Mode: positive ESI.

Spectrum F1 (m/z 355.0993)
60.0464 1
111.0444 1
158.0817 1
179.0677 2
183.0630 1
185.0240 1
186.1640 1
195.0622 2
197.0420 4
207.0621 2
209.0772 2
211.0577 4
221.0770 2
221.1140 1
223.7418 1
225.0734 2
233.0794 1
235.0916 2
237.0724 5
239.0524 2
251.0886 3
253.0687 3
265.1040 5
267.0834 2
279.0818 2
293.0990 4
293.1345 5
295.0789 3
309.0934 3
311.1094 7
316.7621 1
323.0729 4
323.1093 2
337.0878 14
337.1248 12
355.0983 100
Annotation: C14H20NaO9+; most likely C14H20O9 as [M+Na]+. No structure assigned. Estimated probability 0.95. RT = 3.1 min.
Peak assignments: 111.0444: C6H7O2+ | 179.0677: C8H12NaO3+ | 183.0630: C7H12NaO4+ | 195.0622: C8H12NaO4+ | 197.0420: C7H10NaO5+ | 207.0621: C9H12NaO4+ | 209.0772: C9H14NaO4+ | 211.0577: C8H12NaO5+ | 221.0770: C10H14NaO4+ | 221.1140: C11H18NaO3+ | 225.0734: C9H14NaO5+ | 233.0794: C13H13O4+ | 237.0724: C10H14NaO5+ | 239.0524: C9H12NaO6+ | 251.0886: C11H16NaO5+ | 265.1040: C12H18NaO5+ | 267.0834: C11H16NaO6+ | 293.0990: C13H18NaO6+ | 309.0934: C13H18NaO7+ | 311.1094: C13H20NaO7+ | 323.0729: C13H16NaO8+ | 337.0878: C14H18NaO8+ | 355.0983: C14H20NaO9+ (precursor)

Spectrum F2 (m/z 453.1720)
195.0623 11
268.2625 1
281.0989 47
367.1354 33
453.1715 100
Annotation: C20H30NaO10+; most likely C20H30O10 as [M+Na]+. No structure assigned. Class: Carboxylic acids and derivatives. Estimated probability 0.97. RT = 8.5 min.
Chance of each structure for C20H30O10 [M+Na]+: CC1CC(=O)OC(C)CC(=O)OC(C)CC(=O)OC(C)CC(=O)OC(C)CC(=O)O1 0.51 | CCC1OC(=O)C(CC)OC(=O)C(CC)OC(=O)C(CC)OC(=O)C(CC)OC1=O 0.04 | not listed 0.45
Peak assignments: 195.0623: C8H12NaO4+ | 281.0989: C12H18NaO6+ | 367.1354: C16H24NaO8+ | 453.1715: C20H30NaO10+ (precursor)

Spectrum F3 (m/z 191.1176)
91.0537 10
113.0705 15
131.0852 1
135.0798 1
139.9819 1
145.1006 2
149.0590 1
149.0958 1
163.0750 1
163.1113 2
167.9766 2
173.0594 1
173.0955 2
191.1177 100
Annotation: C11H15N2O+; most likely C11H14N2O as [M+H]+. No structure assigned. Estimated probability 0.98. RT = 5.0 min.
Peak assignments: 91.0537: C7H7+ | 113.0705: C5H9N2O+ | 131.0852: C10H11+ | 149.0958: C10H13O+ | 191.1177: C11H15N2O+ (precursor)

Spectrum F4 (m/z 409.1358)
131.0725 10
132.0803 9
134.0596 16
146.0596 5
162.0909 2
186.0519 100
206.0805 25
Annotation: Trifloxystrobin, C20H19F3N2O4, [M+H]+, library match (level 2). SMILES c1ccc(CON=C(C)c2cccc(C(F)(F)F)c2)c(C(=NOC)C(=O)OC)c1 A positional isomer or stereoisomer could give the same spectrum. RT = 9.6 min.
Peak assignments: 131.0725: C9H9N+• | 132.0803: C9H10N+ | 134.0596: C8H8NO+ | 146.0596: C9H8NO+ | 162.0909: C10H12NO+ | 186.0519: C9H7F3N+ | 206.0805: C11H12NO3+

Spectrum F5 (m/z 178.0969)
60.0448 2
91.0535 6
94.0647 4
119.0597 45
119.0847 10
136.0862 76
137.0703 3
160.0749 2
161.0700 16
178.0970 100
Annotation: C9H12N3O+; most likely C9H11N3O as [M+H]+. No structure assigned. Estimated probability 0.92. RT = 1.7 min.
Peak assignments: 91.0535: C7H7+ | 94.0647: C6H8N+ | 119.0597: C7H7N2+ | 136.0862: C7H10N3+ | 137.0703: C7H9N2O+ | 161.0700: C9H9N2O+ | 178.0970: C9H12N3O+ (precursor)

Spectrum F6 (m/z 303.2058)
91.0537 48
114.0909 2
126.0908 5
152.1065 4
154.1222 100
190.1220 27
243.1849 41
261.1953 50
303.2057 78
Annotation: C18H27N2O2+; most likely C18H26N2O2 as [M+H]+. No structure assigned. Estimated probability 0.98. RT = 6.2 min.
Chance of each structure for C18H26N2O2 [M+H]+: CC(=O)N(CCCN1CCCCCC1=O)Cc1ccccc1 (in silico) 0.15 | not listed 0.85
Peak assignments: 91.0537: C7H7+ | 126.0908: C7H12NO+ | 152.1065: C9H14NO+ | 154.1222: C9H16NO+ | 190.1220: C12H16NO+ | 243.1849: C16H23N2+ | 261.1953: C16H25N2O+ | 303.2057: C18H27N2O2+ (precursor)

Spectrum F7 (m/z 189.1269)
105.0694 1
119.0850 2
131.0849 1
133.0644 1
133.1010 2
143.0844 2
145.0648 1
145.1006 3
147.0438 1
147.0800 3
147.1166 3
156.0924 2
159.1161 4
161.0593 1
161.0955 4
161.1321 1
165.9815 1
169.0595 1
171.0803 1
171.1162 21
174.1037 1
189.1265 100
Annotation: Composition C13H17O+; not identified further. Estimated probability 1.00. RT = 6.4 min.
Peak assignments: 105.0694: C8H9+ | 119.0850: C9H11+ | 131.0849: C10H11+ | 133.1010: C10H13+ | 143.0844: C11H11+ | 145.1006: C11H13+ | 147.0800: C10H11O+ | 147.1166: C11H15+ | 156.0924: C12H12+• | 159.1161: C12H15+ | 161.0955: C11H13O+ | 161.1321: C12H17+ | 171.1162: C13H15+ | 189.1265: C13H17O+ (precursor)

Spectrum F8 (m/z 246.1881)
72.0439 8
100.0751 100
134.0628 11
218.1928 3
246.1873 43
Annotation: Best ion formula, uncertain: C13H28NOS+. Estimated probability 0.90. RT = 10.5 min.
Chance of each structure for C13H27NOS [M+H]+: S-octyl N,N-diethylcarbamothioate, CCCCCCCCSC(=O)N(CC)CC 0.49 | not listed 0.51
Peak assignments: 72.0439: C3H6NO+ | 100.0751: C5H10NO+ | 134.0628: C5H12NOS+ | 246.1873: C13H28NOS+ (precursor)

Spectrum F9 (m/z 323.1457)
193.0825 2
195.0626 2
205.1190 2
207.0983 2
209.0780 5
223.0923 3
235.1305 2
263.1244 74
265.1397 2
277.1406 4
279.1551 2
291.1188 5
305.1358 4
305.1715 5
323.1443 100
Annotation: C15H24NaO6+; most likely C15H24O6 as [M+Na]+. No structure assigned. Estimated probability 0.95. RT = 5.6 min.
Peak assignments: 209.0780: C9H14NaO4+ | 263.1244: C13H20NaO4+ | 277.1406: C14H22NaO4+ | 291.1188: C14H20NaO5+ | 305.1358: C15H22NaO5+ | 323.1443: C15H24NaO6+ (precursor)

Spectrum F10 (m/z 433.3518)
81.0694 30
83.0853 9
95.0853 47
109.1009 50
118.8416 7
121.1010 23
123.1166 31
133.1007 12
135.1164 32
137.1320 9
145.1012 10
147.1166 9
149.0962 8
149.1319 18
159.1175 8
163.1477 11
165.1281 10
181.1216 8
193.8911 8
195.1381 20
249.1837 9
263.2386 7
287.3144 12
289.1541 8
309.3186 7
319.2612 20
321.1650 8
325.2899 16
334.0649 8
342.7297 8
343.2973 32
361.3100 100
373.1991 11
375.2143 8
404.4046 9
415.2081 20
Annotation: C24H49O6+; most likely C24H48O6 as [M+H]+. No structure assigned. Estimated probability 0.94. RT = 7.2 min.
Peak assignments: 81.0694: C6H9+ | 83.0853: C6H11+ | 95.0853: C7H11+ | 109.1009: C8H13+ | 121.1010: C9H13+ | 123.1166: C9H15+ | 133.1007: C10H13+ | 135.1164: C10H15+ | 137.1320: C10H17+ | 145.1012: C11H13+ | 147.1166: C11H15+ | 149.0962: C10H13O+ | 149.1319: C11H17+ | 163.1477: C12H19+ | 181.1216: C11H17O2+ | 195.1381: C12H19O2+ | 319.2612: C21H35O2+ | 343.2973: C24H39O+ | 361.3100: C24H41O2+

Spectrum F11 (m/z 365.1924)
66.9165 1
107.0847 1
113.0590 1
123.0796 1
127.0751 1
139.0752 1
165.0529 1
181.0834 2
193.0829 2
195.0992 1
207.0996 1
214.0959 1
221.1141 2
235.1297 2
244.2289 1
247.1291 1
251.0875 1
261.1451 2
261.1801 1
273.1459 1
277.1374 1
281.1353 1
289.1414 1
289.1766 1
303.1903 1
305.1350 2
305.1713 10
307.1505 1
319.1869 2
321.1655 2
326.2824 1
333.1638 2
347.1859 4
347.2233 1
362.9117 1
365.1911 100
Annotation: C18H30NaO6+; most likely C18H30O6 as [M+Na]+. No structure assigned. Estimated probability 0.94. RT = 6.9 min.
Peak assignments: 107.0847: C8H11+ | 113.0590: C6H9O2+ | 123.0796: C8H11O+ | 127.0751: C7H11O2+ | 139.0752: C8H11O2+ | 181.0834: C8H14NaO3+ | 193.0829: C9H14NaO3+ | 195.0992: C9H16NaO3+ | 221.1141: C11H18NaO3+ | 235.1297: C12H20NaO3+ | 247.1291: C13H20NaO3+ | 251.0875: C11H16NaO5+ | 261.1451: C14H22NaO3+ | 273.1459: C15H22NaO3+ | 281.1353: C13H22NaO5+ | 289.1766: C16H26NaO3+ | 305.1350: C15H22NaO5+ | 305.1713: C16H26NaO4+ | 307.1505: C15H24NaO5+ | 319.1869: C17H28NaO4+ | 321.1655: C16H26NaO5+ | 365.1911: C18H30NaO6+ (precursor)

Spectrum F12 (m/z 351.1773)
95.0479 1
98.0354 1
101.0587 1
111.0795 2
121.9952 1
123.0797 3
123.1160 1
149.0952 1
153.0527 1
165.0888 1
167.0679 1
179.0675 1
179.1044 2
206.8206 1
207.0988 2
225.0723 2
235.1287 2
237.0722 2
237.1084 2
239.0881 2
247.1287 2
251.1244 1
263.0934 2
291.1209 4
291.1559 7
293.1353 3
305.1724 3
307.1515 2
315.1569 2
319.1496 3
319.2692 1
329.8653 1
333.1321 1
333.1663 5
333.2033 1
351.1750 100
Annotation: Composition C17H28NaO6+; not identified further. Estimated probability 0.90. RT = 6.3 min.
Peak assignments: 95.0479: C6H7O+ | 101.0587: C5H9O2+ | 111.0795: C7H11O+ | 123.0797: C8H11O+ | 123.1160: C9H15+ | 149.0952: C10H13O+ | 153.0527: C6H10NaO3+ | 165.0888: C8H14NaO2+ | 167.0679: C7H12NaO3+ | 179.0675: C8H12NaO3+ | 179.1044: C9H16NaO2+ | 207.0988: C10H16NaO3+ | 225.0723: C9H14NaO5+ | 235.1287: C12H20NaO3+ | 237.0722: C10H14NaO5+ | 237.1084: C11H18NaO4+ | 239.0881: C10H16NaO5+ | 247.1287: C13H20NaO3+ | 251.1244: C12H20NaO4+ | 291.1559: C15H24NaO4+ | 293.1353: C14H22NaO5+ | 305.1724: C16H26NaO4+ | 307.1515: C15H24NaO5+ | 319.1496: C16H24NaO5+ | 333.1663: C17H26NaO5+ | 351.1750: C17H28NaO6+ (precursor)

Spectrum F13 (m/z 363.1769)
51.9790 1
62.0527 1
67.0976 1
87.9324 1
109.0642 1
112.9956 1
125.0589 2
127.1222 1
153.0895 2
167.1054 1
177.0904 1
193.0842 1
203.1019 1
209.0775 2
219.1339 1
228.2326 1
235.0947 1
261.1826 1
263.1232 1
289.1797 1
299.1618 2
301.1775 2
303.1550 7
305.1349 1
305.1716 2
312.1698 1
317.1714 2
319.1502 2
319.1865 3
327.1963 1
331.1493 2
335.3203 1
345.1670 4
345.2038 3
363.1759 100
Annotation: C18H28NaO6+; most likely C18H28O6 as [M+Na]+. No structure assigned. Estimated probability 0.93. RT = 6.8 min.
Peak assignments: 109.0642: C7H9O+ | 125.0589: C7H9O2+ | 153.0895: C9H13O2+ | 167.1054: C10H15O2+ | 177.0904: C11H13O2+ | 209.0775: C9H14NaO4+ | 219.1339: C12H20NaO2+ | 235.0947: C13H15O4+ | 289.1797: C18H25O3+ | 299.1618: C17H24NaO3+ | 301.1775: C17H26NaO3+ | 303.1550: C16H24NaO4+ | 305.1349: C15H22NaO5+ | 305.1716: C16H26NaO4+ | 317.1714: C17H26NaO4+ | 319.1502: C16H24NaO5+ | 319.1865: C17H28NaO4+ | 331.1493: C17H24NaO5+ | 345.1670: C18H26NaO5+ | 363.1759: C18H28NaO6+ (precursor)

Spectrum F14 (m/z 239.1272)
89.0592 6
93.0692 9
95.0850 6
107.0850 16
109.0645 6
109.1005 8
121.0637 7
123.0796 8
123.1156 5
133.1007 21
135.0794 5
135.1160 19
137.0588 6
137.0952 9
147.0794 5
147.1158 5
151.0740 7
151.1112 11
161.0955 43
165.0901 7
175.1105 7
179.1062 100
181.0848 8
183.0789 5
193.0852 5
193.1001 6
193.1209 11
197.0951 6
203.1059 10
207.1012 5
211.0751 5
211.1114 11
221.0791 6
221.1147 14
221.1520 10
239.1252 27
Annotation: Level 3: related to the [M+H]+ ion of Loliolide, CC1(C)CC(O)CC2(C)OC(=O)C=C12, with +C2H2O (+42.0106 Da). So [M+H]+ of C13H18O4. The scaffold is a hypothesis. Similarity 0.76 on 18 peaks. RT = 6.3 min.
Peak assignments: 93.0692: C7H9+ | 95.0850: C7H11+ | 107.0850: C8H11+ | 109.0645: C7H9O+ | 109.1005: C8H13+ | 121.0637: C8H9O+ | 123.0796: C8H11O+ | 123.1156: C9H15+ | 133.1007: C10H13+ | 135.0794: C9H11O+ | 135.1160: C10H15+ | 137.0588: C8H9O2+ | 137.0952: C9H13O+ | 147.0794: C10H11O+ | 151.0740: C9H11O2+ | 151.1112: C10H15O+ | 161.0955: C11H13O+ | 165.0901: C10H13O2+ | 175.1105: C12H15O+ | 179.1062: C11H15O2+ | 193.0852: C11H13O3+ | 193.1209: C12H17O2+ | 203.1059: C13H15O2+ | 239.1252: C13H19O4+ (precursor)

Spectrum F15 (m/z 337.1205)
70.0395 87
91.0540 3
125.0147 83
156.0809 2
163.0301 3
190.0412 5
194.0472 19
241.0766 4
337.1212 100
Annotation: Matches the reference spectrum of Fenbuconazole. Formula C19H17ClN4, ion [M+H]+, structure N#CC(CCc1ccc(Cl)cc1)(Cn1cncn1)c1ccccc1. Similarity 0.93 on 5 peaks. RT = 8.7 min.
Peak assignments: 91.0540: C7H7+ benzyl/tropylium | 125.0147: C7H6Cl+ chlorobenzyl | 190.0412: C11H9ClN+ | 194.0472: C9H9ClN3+ | 337.1212: C19H18ClN4+ (precursor)

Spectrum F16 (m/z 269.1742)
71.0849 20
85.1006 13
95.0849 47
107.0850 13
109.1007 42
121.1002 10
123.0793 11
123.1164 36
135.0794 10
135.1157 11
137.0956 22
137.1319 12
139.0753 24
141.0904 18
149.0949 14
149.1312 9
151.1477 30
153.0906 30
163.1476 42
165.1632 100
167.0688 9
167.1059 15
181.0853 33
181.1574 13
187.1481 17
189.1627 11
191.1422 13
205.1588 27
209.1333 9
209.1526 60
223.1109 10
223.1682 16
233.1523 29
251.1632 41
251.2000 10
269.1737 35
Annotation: Composition C15H25O4+; not identified further. Estimated probability 0.99. RT = 8.2 min.
Peak assignments: 71.0849: C5H11+ | 85.1006: C6H13+ | 95.0849: C7H11+ | 107.0850: C8H11+ | 109.1007: C8H13+ | 121.1002: C9H13+ | 123.0793: C8H11O+ | 123.1164: C9H15+ | 135.0794: C9H11O+ | 135.1157: C10H15+ | 137.0956: C9H13O+ | 137.1319: C10H17+ | 139.0753: C8H11O2+ | 141.0904: C8H13O2+ | 149.0949: C10H13O+ | 149.1312: C11H17+ | 151.1477: C11H19+ | 153.0906: C9H13O2+ | 163.1476: C12H19+ | 165.1632: C12H21+ | 167.0688: C9H11O3+ | 167.1059: C10H15O2+ | 181.0853: C10H13O3+ | 181.1574: C12H21O+ | 187.1481: C14H19+ | 189.1627: C14H21+ | 191.1422: C13H19O+ | 205.1588: C14H21O+ | 209.1526: C13H21O2+ | 223.1682: C14H23O2+ | 233.1523: C15H21O2+ | 251.1632: C15H23O3+ | 269.1737: C15H25O4+ (precursor)

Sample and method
Source given for the study: environmental samples
Acquired on: LTQ Orbitrap Elite
Study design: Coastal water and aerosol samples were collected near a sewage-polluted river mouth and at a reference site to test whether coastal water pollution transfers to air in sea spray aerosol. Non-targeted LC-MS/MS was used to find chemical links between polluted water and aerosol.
Run details: material: sea spray aerosol on filter
Project: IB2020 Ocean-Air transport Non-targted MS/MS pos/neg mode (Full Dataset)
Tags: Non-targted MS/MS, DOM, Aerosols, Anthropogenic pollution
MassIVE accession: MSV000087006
